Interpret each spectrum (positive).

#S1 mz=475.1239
283.0600; 23 [C16H11O5+],
311.0548; 41 [C17H11O6+],
313.0703; 5 [C17H13O6+],
329.0653; 100 [C17H13O7+]
Assignment: The ion is C23H23O11+. Retention time: 5.5 min.

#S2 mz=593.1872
271.0591; 5 [C15H11O5+],
283.0604; 6 [C16H11O5+],
299.0549; 33 [C16H11O6+],
311.0540; 9 [C17H11O6+],
313.0704; 55 [C17H13O6+],
371.0760; 9 [C19H15O8+],
379.0805; 11,
397.0915; 83 [C21H17O8+],
411.1075; 5 [C22H19O8+],
415.1021; 100 [C21H19O9+],
429.1194; 7 [C22H21O9+],
431.0924; 4,
447.1288; 54 [C22H23O10+],
561.1590; 10 [C27H29O13+ (CH4O lost)],
593.1862; 25 [C28H33O14+ precursor]
Assignment: The ion is C28H33O14+. Retention time: 5.5 min.

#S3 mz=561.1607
313.0703; 13 [C17H13O6+],
353.0650; 5 [C19H13O7+],
371.0752; 7 [C19H15O8+],
381.0970; 6,
397.0914; 21 [C21H17O8+],
399.1072; 23,
415.1018; 100 [C21H19O9+],
561.1601; 10 [C27H29O13+ precursor]
Assignment: [M+H]+ of C27H28O13; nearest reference CC1OC(c2c(O)cc3oc(-c4ccc(O)cc4)cc(=O)c3c2O)C(OC2OC(C)C(O)C(O)C2O)C(O)C1=O, or a close isomer. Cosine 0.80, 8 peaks. Retention time: 5.5 min.

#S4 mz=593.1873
271.0598; 5 [C15H11O5+],
283.0606; 5 [C16H11O5+],
299.0548; 27 [C16H11O6+],
311.0545; 9 [C17H11O6+],
313.0704; 61 [C17H13O6+],
353.0662; 4 [C19H13O7+],
369.0965; 4 [C20H17O7+],
371.0753; 9 [C19H15O8+],
379.0806; 10,
397.0915; 73 [C21H17O8+],
411.1086; 6 [C22H19O8+],
415.1020; 100 [C21H19O9+],
429.1234; 4 [C15H25O14+],
431.0941; 5,
447.1284; 54 [C22H23O10+],
561.1610; 10 [C27H29O13+ (CH4O lost)],
593.1865; 24 [C28H33O14+ precursor]
Assignment: C28H33O14+; most likely C28H32O14 as [M+H]+. No structure assigned. Retention time: 5.5 min.

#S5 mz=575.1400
247.0598; 8 [C13H11O5+],
283.0594; 5 [C16H11O5+],
311.0542; 17 [C17H11O6+],
313.0703; 6 [C17H13O6+],
367.0809; 57 [C20H15O7+],
385.0913; 100 [C20H17O8+],
413.0854; 9 [C21H17O9+],
429.0815; 7 [C21H17O10+],
531.1501; 16 [C26H27O12+ (CO2 lost)],
575.1405; 5 [C27H27O14+ precursor]
Assignment: Ion formula probably C27H27O14+. Retention time: 5.5 min.

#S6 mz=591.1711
313.0703; 24 [C17H13O6+],
385.0916; 12 [C20H17O8+],
397.0916; 11 [C21H17O8+],
413.0865; 19 [C21H17O9+],
427.1020; 5 [C22H19O9+],
429.1181; 14 [C22H21O9+],
445.1126; 100 [C22H21O10+],
591.1706; 27 [C28H31O14+ precursor]
Assignment: C28H31O14+; most likely C28H30O14 as [M+H]+. No structure assigned. Retention time: 5.5 min.

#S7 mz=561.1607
313.0703; 14 [C17H13O6+],
353.0652; 5 [C19H13O7+],
355.0804; 4,
371.0757; 7 [C19H15O8+],
381.0961; 5,
397.0914; 24 [C21H17O8+],
399.1072; 22,
415.1019; 100 [C21H19O9+],
561.1602; 9 [C27H29O13+ precursor]
Assignment: C27H28O13, [M+H]+: CC1OC(c2c(O)cc3oc(-c4ccc(O)cc4)cc(=O)c3c2O)C(OC2OC(C)C(O)C(O)C2O)C(O)C1=O or an isomer (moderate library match). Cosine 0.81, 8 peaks. Retention time: 5.5 min.

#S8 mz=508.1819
85.0289; 17 [C4H5O2+],
97.0288; 6 [C5H5O2+],
105.0185; 7 [C3H5O4+],
109.0287; 6 [C6H5O2+],
127.0390; 22 [C6H7O3+],
145.0495; 12 [C6H9O4+],
159.0287; 8 [C6H7O5+],
183.0805; 6 [C13H11O+],
211.0753; 6 [C14H11O2+],
231.0499; 4 [C9H11O7+],
243.1014; 100 [C15H15O3+],
267.1012; 7 [C17H15O3+]
Assignment: C24H30NO11+; most likely C24H26O11 as [M+NH4]+. No structure assigned. Retention time: 5.5 min.

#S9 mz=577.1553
283.0595; 4 [C16H11O5+],
299.0553; 4 [C16H11O6+],
311.0553; 6 [C17H11O6+],
313.0704; 21 [C17H13O6+],
325.0701; 9 [C18H13O6+],
341.0655; 20 [C18H13O7+],
343.0810; 44 [C18H15O7+],
369.0591; 6 [C19H13O8+],
369.0971; 8 [C20H17O7+],
371.0743; 6,
387.0701; 27 [C19H15O9+],
397.0913; 18 [C21H17O8+],
406.0969; 9,
413.0862; 10 [C21H17O9+],
415.1020; 100 [C21H19O9+],
431.0971; 70 [C21H19O10+],
577.1533; 11 [C27H29O14+ precursor]
Assignment: The ion is C27H29O14+. Likely class: Flavonoids. Retention time: 5.5 min.

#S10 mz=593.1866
271.0591; 4 [C15H11O5+],
283.0587; 5,
299.0548; 23 [C16H11O6+],
311.0545; 9 [C17H11O6+],
313.0703; 63 [C17H13O6+],
371.0768; 9 [C19H15O8+],
379.0814; 8,
397.0915; 81 [C21H17O8+],
399.1061; 11 [C21H19O8+],
415.1019; 100 [C21H19O9+],
447.1280; 59 [C22H23O10+],
561.1605; 13 [C27H29O13+ (CH4O lost)],
593.1869; 27 [C28H33O14+ precursor]
Assignment: C28H33O14+; most likely C28H32O14 as [M+H]+. No structure assigned. Retention time: 5.5 min.

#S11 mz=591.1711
313.0702; 25 [C17H13O6+],
385.0914; 12 [C20H17O8+],
397.0916; 4 [C21H17O8+],
413.0864; 20 [C21H17O9+],
429.1181; 6 [C22H21O9+],
445.1125; 100 [C22H21O10+],
591.1702; 27 [C28H31O14+ precursor]
Assignment: C28H31O14+; most likely C28H30O14 as [M+H]+. No structure assigned. Retention time: 5.5 min.

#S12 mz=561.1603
313.0703; 16 [C17H13O6+],
353.0638; 5,
355.0816; 4,
371.0761; 6 [C19H15O8+],
381.0960; 5,
397.0915; 23 [C21H17O8+],
399.1073; 22,
415.1019; 100 [C21H19O9+],
561.1594; 10 [C27H29O13+ precursor]
Assignment: C27H28O13, [M+H]+: CC1OC(c2c(O)cc3oc(-c4ccc(O)cc4)cc(=O)c3c2O)C(OC2OC(C)C(O)C(O)C2O)C(O)C1=O or an isomer (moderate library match). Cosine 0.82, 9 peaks. Retention time: 5.5 min.

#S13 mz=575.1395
247.0595; 5 [C13H11O5+],
283.0606; 7 [C16H11O5+],
297.0754; 5 [C17H13O5+],
299.0549; 6 [C16H11O6+],
311.0549; 16 [C17H11O6+],
313.0710; 12 [C17H13O6+],
323.0543; 7 [C18H11O6+],
357.0594; 6 [C18H13O8+],
367.0807; 50 [C20H15O7+],
369.0954; 8 [C20H17O7+],
385.0914; 100 [C20H17O8+],
395.0746; 15 [C21H15O8+],
411.0717; 15 [C21H15O9+],
413.0857; 52 [C21H17O9+],
429.0812; 60 [C21H17O10+],
531.1496; 30 [C26H27O12+ (CO2 lost)],
557.1301; 5 [C27H25O13+ (H2O lost)],
575.1370; 43 [C27H27O14+ precursor]
Assignment: Ion formula probably C27H27O14+. Retention time: 5.5 min.

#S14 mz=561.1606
313.0703; 14 [C17H13O6+],
353.0647; 5 [C19H13O7+],
355.0806; 5,
371.0757; 6 [C19H15O8+],
381.0965; 5,
397.0913; 23 [C21H17O8+],
399.1074; 25,
415.1019; 100 [C21H19O9+],
561.1606; 11 [C27H29O13+ precursor]
Assignment: Level 3: C27H28O13 | [M+H]+ | C1(=O)C(C)OC(c2c(O)cc3oc(-c4ccc(O)cc4)cc(=O)c3c2O)C(OC2OC(C)C(O)C(O)C2O)C1O or isomer. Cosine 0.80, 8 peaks. Retention time: 5.6 min.

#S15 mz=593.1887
271.0597; 5 [C15H11O5+],
283.0615; 4 [C16H11O5+],
299.0550; 25 [C16H11O6+],
311.0551; 10 [C17H11O6+],
313.0704; 82 [C17H13O6+],
314.0748; 4,
315.0782; 4,
353.0677; 5 [C19H13O7+],
371.0753; 12 [C19H15O8+],
379.0804; 8,
397.0914; 86 [C21H17O8+],
415.1017; 100 [C21H19O9+],
429.1194; 5 [C22H21O9+],
431.0934; 7,
446.1150; 6,
447.1271; 67 [C22H23O10+],
561.1602; 12 [C27H29O13+ (CH4O lost)],
593.1862; 26 [C28H33O14+ precursor]
Assignment: C28H33O14+; most likely C28H32O14 as [M+H]+. No structure assigned. Retention time: 5.6 min.

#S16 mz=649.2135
311.0545; 6 [C17H11O6+],
313.0704; 70 [C17H13O6+],
341.0652; 7 [C18H13O7+],
385.0915; 20 [C20H17O8+],
395.0766; 4 [C21H15O8+],
413.0865; 32 [C21H17O9+],
443.1330; 4 [C23H23O9+],
469.1488; 7 [C25H25O9+],
487.1598; 100 [C25H27O10+]
Assignment: C31H37O15+; most likely C31H36O15 as [M+H]+. No structure assigned. Retention time: 5.6 min.

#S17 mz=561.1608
313.0702; 14 [C17H13O6+],
355.0808; 7,
371.0760; 7 [C19H15O8+],
381.0966; 6,
397.0915; 21 [C21H17O8+],
399.1071; 27,
415.1019; 100 [C21H19O9+],
561.1602; 11 [C27H29O13+ precursor]
Assignment: Level 3: C27H28O13 | [M+H]+ | CC1OC(c2c(O)cc3oc(-c4ccc(O)cc4)cc(=O)c3c2O)C(OC2OC(C)C(O)C(O)C2O)C(O)C1=O or isomer. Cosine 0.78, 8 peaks. Retention time: 5.6 min.

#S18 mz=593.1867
271.0598; 5 [C15H11O5+],
299.0550; 23 [C16H11O6+],
311.0558; 9 [C17H11O6+],
313.0704; 84 [C17H13O6+],
353.0640; 6,
371.0765; 11 [C19H15O8+],
379.0810; 9,
397.0915; 98 [C21H17O8+],
415.1019; 100 [C21H19O9+],
429.1182; 5 [C22H21O9+],
431.0922; 5,
447.1277; 68 [C22H23O10+],
561.1604; 12 [C27H29O13+ (CH4O lost)],
593.1852; 26 [C28H33O14+ precursor]
Assignment: C28H33O14+; most likely C28H32O14 as [M+H]+. No structure assigned. Retention time: 5.6 min.

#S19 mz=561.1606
313.0703; 17 [C17H13O6+],
353.0649; 5 [C19H13O7+],
355.0808; 8,
371.0750; 7 [C19H15O8+],
381.0977; 6,
397.0916; 23 [C21H17O8+],
399.1071; 29,
415.1021; 100 [C21H19O9+],
561.1608; 11 [C27H29O13+ precursor]
Assignment: C27H28O13, [M+H]+: CC1OC(c2c(O)cc3oc(-c4ccc(O)cc4)cc(=O)c3c2O)C(OC2OC(C)C(O)C(O)C2O)C(O)C1=O or an isomer (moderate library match). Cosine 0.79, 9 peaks. Retention time: 5.6 min.

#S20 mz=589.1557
311.0547; 14 [C17H11O6+],
371.0757; 27 [C19H15O8+],
425.0862; 17 [C22H17O9+],
443.0969; 100 [C22H19O10+]
Assignment: The ion is C28H29O14+. Retention time: 5.6 min.

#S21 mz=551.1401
69.0341; 5 [C4H5O+],
81.0342; 5 [C5H5O+],
85.0289; 18 [C4H5O2+],
97.0287; 6 [C5H5O2+],
105.0186; 6 [C3H5O4+],
109.0286; 11 [C6H5O2+],
127.0390; 19 [C6H7O3+],
145.0496; 12 [C6H9O4+],
159.0280; 7 [C6H7O5+],
167.0707; 4 [C9H11O3+],
183.0287; 64 [C8H7O5+],
241.1173; 8,
285.0758; 5 [C16H13O5+],
303.0865; 100 [C16H15O6+],
336.3243; 5,
343.0838; 4,
405.0789; 5
Assignment: C25H27O14+; most likely C25H26O14 as [M+H]+. No structure assigned. Retention time: 5.6 min.

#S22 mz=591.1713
299.0559; 5 [C16H11O6+],
311.0545; 5 [C17H11O6+],
313.0705; 44 [C17H13O6+],
385.0915; 16 [C20H17O8+],
397.0906; 12 [C21H17O8+],
413.0865; 24 [C21H17O9+],
427.1035; 6 [C22H19O9+],
429.1190; 12 [C22H21O9+],
445.1125; 100 [C22H21O10+],
591.1687; 10 [C28H31O14+ precursor]
Assignment: C28H31O14+; most likely C28H30O14 as [M+H]+. No structure assigned. Likely class: Flavonoids. Retention time: 5.6 min.

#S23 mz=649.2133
311.0545; 6 [C17H11O6+],
313.0702; 67 [C17H13O6+],
341.0652; 6 [C18H13O7+],
385.0913; 18 [C20H17O8+],
395.0748; 4 [C21H15O8+],
413.0860; 32 [C21H17O9+],
469.1491; 7 [C25H25O9+],
487.1595; 100 [C25H27O10+]
Assignment: C31H37O15+; most likely C31H36O15 as [M+H]+. No structure assigned. Retention time: 5.6 min.

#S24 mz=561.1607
313.0704; 15 [C17H13O6+],
353.0651; 5 [C19H13O7+],
355.0806; 8,
371.0754; 6 [C19H15O8+],
381.0974; 6,
397.0913; 21 [C21H17O8+],
399.1071; 28,
415.1019; 100 [C21H19O9+],
561.1592; 10 [C27H29O13+ precursor]
Assignment: [M+H]+ of C27H28O13; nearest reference CC1OC(c2c(O)cc3oc(-c4ccc(O)cc4)cc(=O)c3c2O)C(OC2OC(C)C(O)C(O)C2O)C(O)C1=O, or a close isomer. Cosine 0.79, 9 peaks. Retention time: 5.6 min.

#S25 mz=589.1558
177.0549; 4 [C10H9O3+],
283.0596; 5 [C16H11O5+],
311.0551; 13 [C17H11O6+],
337.2729; 4,
371.0767; 25 [C19H15O8+],
411.0681; 6,
425.0869; 19 [C22H17O9+],
443.0969; 100 [C22H19O10+]
Assignment: The ion is C28H29O14+. Retention time: 5.6 min.

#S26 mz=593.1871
271.0604; 5 [C15H11O5+],
299.0545; 23 [C16H11O6+],
311.0544; 9 [C17H11O6+],
313.0703; 96 [C17H13O6+],
345.0602; 18 [C17H13O8+],
353.0649; 5 [C19H13O7+],
371.0761; 17 [C19H15O8+],
379.0809; 8,
397.0914; 99 [C21H17O8+],
415.1019; 100 [C21H19O9+],
429.1191; 7 [C22H21O9+],
431.0938; 5,
447.1284; 67 [C22H23O10+],
561.1597; 12 [C27H29O13+ (CH4O lost)],
593.1866; 26 [C28H33O14+ precursor]
Assignment: The ion is C28H33O14+. Retention time: 5.6 min.

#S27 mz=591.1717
297.0763; 4 [C17H13O5+],
313.0705; 31 [C17H13O6+],
385.0918; 11 [C20H17O8+],
397.0909; 25 [C21H17O8+],
413.0873; 22 [C21H17O9+],
427.1000; 4,
429.1185; 31 [C22H21O9+],
445.1129; 100 [C22H21O10+],
591.1695; 34 [C28H31O14+ precursor]
Assignment: C28H31O14+; most likely C28H30O14 as [M+H]+. No structure assigned. Retention time: 5.6 min.

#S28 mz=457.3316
95.0860; 18 [C7H11+],
119.0855; 14 [C9H11+],
121.1013; 14 [C9H13+],
149.1327; 25 [C11H17+],
161.1329; 16 [C12H17+],
163.1481; 32 [C12H19+],
175.1483; 19 [C13H19+],
177.1636; 34 [C13H21+],
187.1481; 46 [C14H19+],
189.1636; 40 [C14H21+],
191.1431; 27 [C13H19O+],
201.1638; 28 [C15H21+],
203.1793; 100 [C15H23+],
205.1586; 20 [C14H21O+],
393.3149; 33 [C28H41O+ (CH2O2 + H2O lost)],
411.3254; 54 [C28H43O2+ (CH2O2 lost)],
439.3202; 20,
457.3306; 57 [C29H45O4+ precursor]
Assignment: Level 3: related to the [M+H]+ ion of Maslinic acid, CC1(C)CCC2(C(=O)O)CCC3(C)C(=CCC4C5(C)CC(O)C(O)C(C)(C)C5CCC43C)C2C1, with -CH4 (-16.0313 Da). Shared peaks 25, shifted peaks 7. That gives C29H44O4 ([M+H]+). Treat the relationship as a lead only. Retention time: 5.6 min.

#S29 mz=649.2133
311.0549; 5 [C17H11O6+],
313.0703; 63 [C17H13O6+],
341.0652; 6 [C18H13O7+],
385.0914; 20 [C20H17O8+],
395.0756; 5 [C21H15O8+],
413.0858; 29 [C21H17O9+],
469.1487; 6 [C25H25O9+],
487.1595; 100 [C25H27O10+]
Assignment: C31H37O15+; most likely C31H36O15 as [M+H]+. No structure assigned. Retention time: 5.6 min.

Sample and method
Organism: Ctenodon viscidulus
Mass spectrometer: Orbitrap Fusion
Sample: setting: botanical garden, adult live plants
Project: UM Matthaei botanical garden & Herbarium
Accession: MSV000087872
